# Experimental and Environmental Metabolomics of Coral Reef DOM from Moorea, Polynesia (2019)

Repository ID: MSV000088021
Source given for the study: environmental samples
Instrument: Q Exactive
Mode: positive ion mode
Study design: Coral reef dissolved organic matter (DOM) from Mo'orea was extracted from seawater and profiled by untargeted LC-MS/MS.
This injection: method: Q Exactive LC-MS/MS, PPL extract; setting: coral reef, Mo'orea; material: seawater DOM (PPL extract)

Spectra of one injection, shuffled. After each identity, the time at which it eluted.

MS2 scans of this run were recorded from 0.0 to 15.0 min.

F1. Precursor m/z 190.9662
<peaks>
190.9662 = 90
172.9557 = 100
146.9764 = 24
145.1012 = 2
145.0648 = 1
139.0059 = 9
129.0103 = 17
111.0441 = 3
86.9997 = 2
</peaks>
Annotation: Ion C7H5Cl2O2+, likely [M+H]+ of C7H4Cl2O2; structure open. Class: Benzene and substituted derivatives. RT = 18 s.
Peaks:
  m/z 146.9764 C6H5Cl2+ (CO2 lost)
  m/z 172.9557 C7H3Cl2O+ (H2O lost)
  m/z 190.9662 C7H5Cl2O2+ precursor
Candidates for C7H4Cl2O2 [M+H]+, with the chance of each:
  2,4-Dichlorobenzoic acid, O=C(O)c1ccc(Cl)cc1Cl: 30%
  2,6-dichlorobenzoic acid, O=C(O)c1c(Cl)cccc1Cl: 10%
  2,5-dichlorobenzoic acid, O=C(O)c1cc(Cl)ccc1Cl: 9%
  3,4-dichlorobenzoic acid, O=C(O)c1ccc(Cl)c(Cl)c1: 5%
  2,3-dichlorobenzoic acid, O=C(O)c1cccc(Cl)c1Cl: 5%
  none of these: 41%

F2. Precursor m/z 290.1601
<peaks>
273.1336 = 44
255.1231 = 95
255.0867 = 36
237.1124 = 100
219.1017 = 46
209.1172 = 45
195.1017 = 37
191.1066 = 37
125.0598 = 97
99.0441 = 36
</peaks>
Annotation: Composition C13H24NO6+; not identified further. RT = 46 s.
Peaks:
  m/z 99.0441 C5H7O2+
  m/z 191.1066 C12H15O2+ (CH9NO4 lost)
  m/z 195.1017 C11H15O3+ (C2H9NO3 lost)
  m/z 209.1172 C12H17O3+ (CH7NO3 lost)
  m/z 219.1017 C13H15O3+ (H9NO3 lost)
  m/z 237.1124 C13H17O4+ (2 H2O + NH3 lost)
  m/z 255.1231 C13H19O5+ (H2O + NH3 lost)
  m/z 273.1336 C13H21O6+ (NH3 lost)

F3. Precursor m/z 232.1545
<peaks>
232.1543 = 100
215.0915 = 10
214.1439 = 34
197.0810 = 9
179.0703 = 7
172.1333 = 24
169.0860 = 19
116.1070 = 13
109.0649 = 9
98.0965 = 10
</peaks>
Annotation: Composition C11H22NO4+; not identified further. RT = 58 s.
Peaks:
  m/z 98.0965 C6H12N+
  m/z 109.0649 C7H9O+
  m/z 116.1070 C6H14NO+
  m/z 169.0860 C9H13O3+ (C2H9NO lost)
  m/z 172.1333 C9H18NO2+ (C2H4O2 lost)
  m/z 214.1439 C11H20NO3+ (H2O lost)
  m/z 232.1543 C11H22NO4+ precursor

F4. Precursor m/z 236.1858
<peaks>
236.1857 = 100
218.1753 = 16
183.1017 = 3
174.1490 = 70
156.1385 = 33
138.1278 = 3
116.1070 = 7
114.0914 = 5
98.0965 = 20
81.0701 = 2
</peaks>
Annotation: Ion C11H26NO4+, likely [M+H]+ of C11H25NO4; structure open. RT = 56 s.
Peaks:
  m/z 98.0965 C6H12N+
  m/z 114.0914 C6H12NO+
  m/z 116.1070 C6H14NO+
  m/z 156.1385 C9H18NO+ (C2H8O3 lost)
  m/z 174.1490 C9H20NO2+ (C2H6O2 lost)
  m/z 218.1753 C11H24NO3+ (H2O lost)
  m/z 236.1857 C11H26NO4+ precursor
Candidates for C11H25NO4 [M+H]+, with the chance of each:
  CC(O)CN(CC(C)O)CC(C)OCCO: 38%
  none of these: 62%

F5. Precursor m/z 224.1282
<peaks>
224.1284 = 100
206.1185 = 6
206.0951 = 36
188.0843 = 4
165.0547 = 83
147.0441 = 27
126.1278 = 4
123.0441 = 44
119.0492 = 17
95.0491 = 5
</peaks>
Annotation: Composition C12H18NO3+; not identified further. Class: Carboxylic acids and derivatives. RT = 63 s.
Peaks:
  m/z 95.0491 C6H7O+
  m/z 119.0492 C8H7O+
  m/z 123.0441 C7H7O2+
  m/z 126.1278 C8H16N+ (C4H2O3 lost)
  m/z 147.0441 C9H7O2+ (C3H11NO lost)
  m/z 165.0547 C9H9O3+ (C3H9N lost)
  m/z 206.1185 C12H16NO2+ (H2O lost)
  m/z 224.1284 C12H18NO3+ precursor

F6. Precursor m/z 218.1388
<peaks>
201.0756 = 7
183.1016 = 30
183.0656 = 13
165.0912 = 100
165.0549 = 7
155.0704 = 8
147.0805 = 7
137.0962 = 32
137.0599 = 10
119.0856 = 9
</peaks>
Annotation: Ion C10H20NO4+, likely [M+NH4]+ of C10H16O4; structure open. RT = 75 s.
Peaks:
  m/z 119.0856 C9H11+ (CH9NO4 lost)
  m/z 137.0599 C8H9O2+ (C2H11NO2 lost)
  m/z 137.0962 C9H13O+ (CH7NO3 lost)
  m/z 147.0805 C10H11O+ (H9NO3 lost)
  m/z 155.0704 C8H11O3+ (C2H9NO lost)
  m/z 183.1016 C10H15O3+ (H2O + NH3 lost)

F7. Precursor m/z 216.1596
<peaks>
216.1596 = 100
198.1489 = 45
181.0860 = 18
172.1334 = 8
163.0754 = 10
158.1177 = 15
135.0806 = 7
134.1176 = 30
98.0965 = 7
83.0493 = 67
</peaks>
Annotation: Composition C11H22NO3+; not identified further. RT = 63 s.
Peaks:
  m/z 83.0493 C5H7O+
  m/z 98.0965 C6H12N+
  m/z 134.1176 C6H16NO2+ (C5H6O lost)
  m/z 158.1177 C8H16NO2+ (C3H6O lost)
  m/z 172.1334 C9H18NO2+ (C2H4O lost)
  m/z 198.1489 C11H20NO2+ (H2O lost)
  m/z 216.1596 C11H22NO3+ precursor

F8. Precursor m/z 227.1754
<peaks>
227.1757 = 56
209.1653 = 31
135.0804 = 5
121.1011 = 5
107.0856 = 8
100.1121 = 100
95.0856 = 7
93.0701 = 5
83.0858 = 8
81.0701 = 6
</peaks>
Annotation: Composition C12H23N2O2+; not identified further. RT = 9 s.
Peaks:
  m/z 81.0701 C6H9+
  m/z 83.0858 C6H11+
  m/z 93.0701 C7H9+
  m/z 95.0856 C7H11+
  m/z 100.1121 C6H14N+
  m/z 107.0856 C8H11+
  m/z 209.1653 C12H21N2O+ (H2O lost)
  m/z 227.1757 C12H23N2O2+ precursor

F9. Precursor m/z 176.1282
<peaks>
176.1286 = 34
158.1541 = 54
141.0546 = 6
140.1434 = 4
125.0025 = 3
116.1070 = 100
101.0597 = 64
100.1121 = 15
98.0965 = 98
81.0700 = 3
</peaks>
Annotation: Ion C8H18NO3+, likely [M+H]+ of C8H17NO3; structure open. Class: Carboxylic acids and derivatives. RT = 55 s.
Peaks:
  m/z 98.0965 C6H12N+ (C2H6O3 lost)
  m/z 100.1121 C6H14N+ (C2H4O3 lost)
  m/z 101.0597 C5H9O2+ (C3H9NO lost)
  m/z 116.1070 C6H14NO+ (C2H4O2 lost)
  m/z 176.1286 C8H18NO3+ precursor

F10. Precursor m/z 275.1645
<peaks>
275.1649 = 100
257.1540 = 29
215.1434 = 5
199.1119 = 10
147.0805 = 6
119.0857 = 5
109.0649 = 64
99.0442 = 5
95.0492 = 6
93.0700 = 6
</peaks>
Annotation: Composition C17H23O3+; not identified further. RT = 43 s.
Peaks:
  m/z 93.0700 C7H9+
  m/z 95.0492 C6H7O+
  m/z 99.0442 C5H7O2+
  m/z 109.0649 C7H9O+
  m/z 119.0857 C9H11+
  m/z 147.0805 C10H11O+
  m/z 199.1119 C14H15O+ (C3H8O2 lost)
  m/z 215.1434 C15H19O+ (C2H4O2 lost)
  m/z 257.1540 C17H21O2+ (H2O lost)
  m/z 275.1649 C17H23O3+ precursor

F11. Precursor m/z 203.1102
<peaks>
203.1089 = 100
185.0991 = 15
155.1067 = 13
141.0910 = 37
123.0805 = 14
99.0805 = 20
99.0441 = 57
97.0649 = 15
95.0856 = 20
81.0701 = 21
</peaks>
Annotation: Composition C10H19O2S+; not identified further. RT = 40 s.
Peaks:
  m/z 81.0701 C6H9+
  m/z 95.0856 C7H11+
  m/z 97.0649 C6H9O+
  m/z 99.0441 C5H7O2+
  m/z 99.0805 C6H11O+
  m/z 141.0910 C8H13O2+ (C2H6S lost)
  m/z 155.1067 C9H15O2+ (CH4S lost)
  m/z 185.0991 C10H17OS+ (H2O lost)
  m/z 203.1089 C10H19O2S+ precursor

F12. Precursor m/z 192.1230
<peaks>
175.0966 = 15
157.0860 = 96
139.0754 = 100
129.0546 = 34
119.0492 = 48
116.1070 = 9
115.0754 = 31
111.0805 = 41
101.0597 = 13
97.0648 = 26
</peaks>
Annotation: Composition C8H18NO4+; not identified further. RT = 69 s.
Peaks:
  m/z 97.0648 C6H9O+ (C2H9NO3 lost)
  m/z 101.0597 C5H9O2+ (C3H9NO2 lost)
  m/z 111.0805 C7H11O+ (CH7NO3 lost)
  m/z 115.0754 C6H11O2+ (C2H7NO2 lost)
  m/z 129.0546 C6H9O3+ (C2H9NO lost)
  m/z 157.0860 C8H13O3+ (H2O + NH3 lost)
  m/z 175.0966 C8H15O4+ (NH3 lost)

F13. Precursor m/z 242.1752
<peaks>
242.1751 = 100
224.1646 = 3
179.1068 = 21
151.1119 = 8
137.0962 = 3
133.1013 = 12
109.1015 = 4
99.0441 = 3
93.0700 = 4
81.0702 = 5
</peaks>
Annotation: Composition C13H24NO3+; not identified further. RT = 78 s.
Peaks:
  m/z 81.0702 C6H9+
  m/z 93.0700 C7H9+
  m/z 99.0441 C5H7O2+
  m/z 109.1015 C8H13+
  m/z 137.0962 C9H13O+
  m/z 151.1119 C10H15O+ (C3H9NO2 lost)
  m/z 179.1068 C11H15O2+ (C2H9NO lost)
  m/z 224.1646 C13H22NO2+ (H2O lost)
  m/z 242.1751 C13H24NO3+ precursor

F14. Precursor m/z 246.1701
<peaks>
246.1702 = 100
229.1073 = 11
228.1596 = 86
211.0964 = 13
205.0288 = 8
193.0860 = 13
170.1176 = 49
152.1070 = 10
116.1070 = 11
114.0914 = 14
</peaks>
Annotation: Composition C12H24NO4+; not identified further. RT = 64 s.
Peaks:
  m/z 114.0914 C6H12NO+
  m/z 116.1070 C6H14NO+
  m/z 152.1070 C9H14NO+ (C3H10O3 lost)
  m/z 170.1176 C9H16NO2+ (C3H8O2 lost)
  m/z 228.1596 C12H22NO3+ (H2O lost)
  m/z 246.1702 C12H24NO4+ precursor

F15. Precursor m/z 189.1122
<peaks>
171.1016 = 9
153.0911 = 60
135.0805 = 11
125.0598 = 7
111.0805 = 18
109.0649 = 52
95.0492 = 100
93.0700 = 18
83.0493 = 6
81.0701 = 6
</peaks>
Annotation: Ion C9H17O4+, likely [M+H]+ of C9H16O4; structure open. RT = 60 s.
Peaks:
  m/z 81.0701 C6H9+
  m/z 83.0493 C5H7O+
  m/z 93.0700 C7H9+ (C2H8O4 lost)
  m/z 95.0492 C6H7O+ (C3H10O3 lost)
  m/z 109.0649 C7H9O+ (C2H8O3 lost)
  m/z 111.0805 C7H11O+ (C2H6O3 lost)
  m/z 171.1016 C9H15O3+ (H2O lost)

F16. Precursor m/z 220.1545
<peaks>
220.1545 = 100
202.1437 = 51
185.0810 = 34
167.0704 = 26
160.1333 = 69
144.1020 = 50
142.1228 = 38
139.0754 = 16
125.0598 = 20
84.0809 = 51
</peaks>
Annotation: Composition C10H22NO4+; not identified further. RT = 59 s.
Peaks:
  m/z 84.0809 C5H10N+
  m/z 142.1228 C8H16NO+ (C2H6O3 lost)
  m/z 144.1020 C7H14NO2+ (C3H8O2 lost)
  m/z 160.1333 C8H18NO2+ (C2H4O2 lost)
  m/z 202.1437 C10H20NO3+ (H2O lost)
  m/z 220.1545 C10H22NO4+ precursor

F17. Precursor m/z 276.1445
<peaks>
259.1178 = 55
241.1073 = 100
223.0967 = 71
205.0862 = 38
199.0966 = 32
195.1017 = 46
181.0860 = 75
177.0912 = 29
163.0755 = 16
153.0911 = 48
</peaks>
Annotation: Composition C12H22NO6+; not identified further. RT = 44 s.
Peaks:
  m/z 163.0755 C10H11O2+
  m/z 177.0912 C11H13O2+ (CH9NO4 lost)
  m/z 181.0860 C10H13O3+ (C2H9NO3 lost)
  m/z 195.1017 C11H15O3+ (CH7NO3 lost)
  m/z 199.0966 C10H15O4+ (C2H7NO2 lost)
  m/z 205.0862 C12H13O3+ (H9NO3 lost)
  m/z 223.0967 C12H15O4+ (2 H2O + NH3 lost)
  m/z 241.1073 C12H17O5+ (H2O + NH3 lost)
  m/z 259.1178 C12H19O6+ (NH3 lost)

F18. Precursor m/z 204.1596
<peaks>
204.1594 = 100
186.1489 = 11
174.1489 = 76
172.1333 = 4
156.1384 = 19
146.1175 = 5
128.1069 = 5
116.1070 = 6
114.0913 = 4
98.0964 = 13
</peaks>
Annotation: Composition C10H22NO3+; not identified further. RT = 54 s.
Peaks:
  m/z 98.0964 C6H12N+
  m/z 114.0913 C6H12NO+ (C4H10O2 lost)
  m/z 116.1070 C6H14NO+ (C4H8O2 lost)
  m/z 128.1069 C7H14NO+ (C3H8O2 lost)
  m/z 146.1175 C7H16NO2+ (C3H6O lost)
  m/z 156.1384 C9H18NO+ (CH4O2 lost)
  m/z 172.1333 C9H18NO2+ (CH4O lost)
  m/z 174.1489 C9H20NO2+ (CH2O lost)
  m/z 186.1489 C10H20NO2+ (H2O lost)
  m/z 204.1594 C10H22NO3+ precursor

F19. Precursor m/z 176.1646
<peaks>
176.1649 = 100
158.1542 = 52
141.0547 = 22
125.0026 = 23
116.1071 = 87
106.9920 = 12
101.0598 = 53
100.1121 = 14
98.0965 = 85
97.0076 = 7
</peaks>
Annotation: Ion C9H22NO2+, likely [M+H]+ of C9H21NO2; structure open. Class: Organonitrogen compounds. RT = 48 s.
Peaks:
  m/z 98.0965 C6H12N+ (C3H10O2 lost)
  m/z 100.1121 C6H14N+ (C3H8O2 lost)
  m/z 116.1071 C6H14NO+ (C3H8O lost)
  m/z 158.1542 C9H20NO+ (H2O lost)
  m/z 176.1649 C9H22NO2+ precursor
Candidates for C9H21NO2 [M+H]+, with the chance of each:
  1-[2-hydroxypropyl(propyl)amino]propan-2-ol, CCCN(CC(C)O)CC(C)O: 13%
  none of these: 87%

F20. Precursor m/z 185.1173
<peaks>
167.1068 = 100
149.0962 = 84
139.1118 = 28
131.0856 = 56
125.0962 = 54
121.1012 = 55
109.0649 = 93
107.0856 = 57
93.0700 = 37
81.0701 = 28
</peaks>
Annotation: Ion C10H17O3+, likely [M+H]+ of C10H16O3; structure open. RT = 58 s.
Peaks:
  m/z 81.0701 C6H9+
  m/z 93.0700 C7H9+ (C3H8O3 lost)
  m/z 107.0856 C8H11+ (C2H6O3 lost)
  m/z 109.0649 C7H9O+ (C3H8O2 lost)
  m/z 131.0856 C10H11+ (3 H2O lost)
  m/z 139.1118 C9H15O+ (CH2O2 lost)
Candidates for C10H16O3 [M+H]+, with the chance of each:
  3-isopropenyl-6-oxoheptanoic acid, C=C(C)C(CCC(C)=O)CC(=O)O: 14%
  none of these: 86%

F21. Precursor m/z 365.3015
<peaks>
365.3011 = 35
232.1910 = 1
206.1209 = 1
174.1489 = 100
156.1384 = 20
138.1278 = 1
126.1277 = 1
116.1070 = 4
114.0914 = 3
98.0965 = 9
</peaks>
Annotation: Ion C18H41N2O5+, likely [M+H]+ of C18H40N2O5; structure open. Class: Organonitrogen compounds. RT = 53 s.
Peaks:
  m/z 98.0965 C6H12N+
  m/z 156.1384 C9H18NO+
  m/z 174.1489 C9H20NO2+
  m/z 365.3011 C18H41N2O5+ precursor
Candidates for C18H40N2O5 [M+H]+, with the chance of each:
  CC(O)CN(CC(C)O)CC(C)OC(C)CN(CC(C)O)CC(C)O: 42%
  CC(O)CN(CC(C)O)C(C)COCC(C)N(CC(C)O)CC(C)O (in silico): 8%
  none of these: 50%

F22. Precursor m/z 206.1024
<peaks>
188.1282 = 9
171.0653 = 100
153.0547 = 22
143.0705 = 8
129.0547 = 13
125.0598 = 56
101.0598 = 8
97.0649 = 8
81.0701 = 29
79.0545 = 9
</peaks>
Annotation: Ion C8H16NO5+, likely [M+NH4]+ of C8H12O5; structure open. RT = 46 s.
Peaks:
  m/z 79.0545 C6H7+
  m/z 81.0701 C6H9+
  m/z 97.0649 C6H9O+
  m/z 101.0598 C5H9O2+
  m/z 129.0547 C6H9O3+ (C2H7NO2 lost)
  m/z 143.0705 C7H11O3+ (CH5NO2 lost)
  m/z 153.0547 C8H9O3+ (2 H2O + NH3 lost)
  m/z 171.0653 C8H11O4+ (H2O + NH3 lost)

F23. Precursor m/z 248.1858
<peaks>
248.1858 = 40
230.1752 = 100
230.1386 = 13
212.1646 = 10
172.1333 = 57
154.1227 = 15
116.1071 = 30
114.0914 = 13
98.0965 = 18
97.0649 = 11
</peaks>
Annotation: Ion C12H26NO4+, likely [M+H]+ of C12H25NO4; structure open. RT = 56 s.
Peaks:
  m/z 97.0649 C6H9O+
  m/z 98.0965 C6H12N+
  m/z 114.0914 C6H12NO+
  m/z 116.1071 C6H14NO+
  m/z 154.1227 C9H16NO+ (C3H10O3 lost)
  m/z 172.1333 C9H18NO2+ (C3H8O2 lost)
  m/z 212.1646 C12H22NO2+ (2 H2O lost)
  m/z 230.1752 C12H24NO3+ (H2O lost)
  m/z 248.1858 C12H26NO4+ precursor
Candidates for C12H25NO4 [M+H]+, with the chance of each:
  6-[bis(2-hydroxypropyl)amino]hexanoic acid, CC(O)CN(CCCCCC(=O)O)CC(C)O: 14%
  none of these: 86%
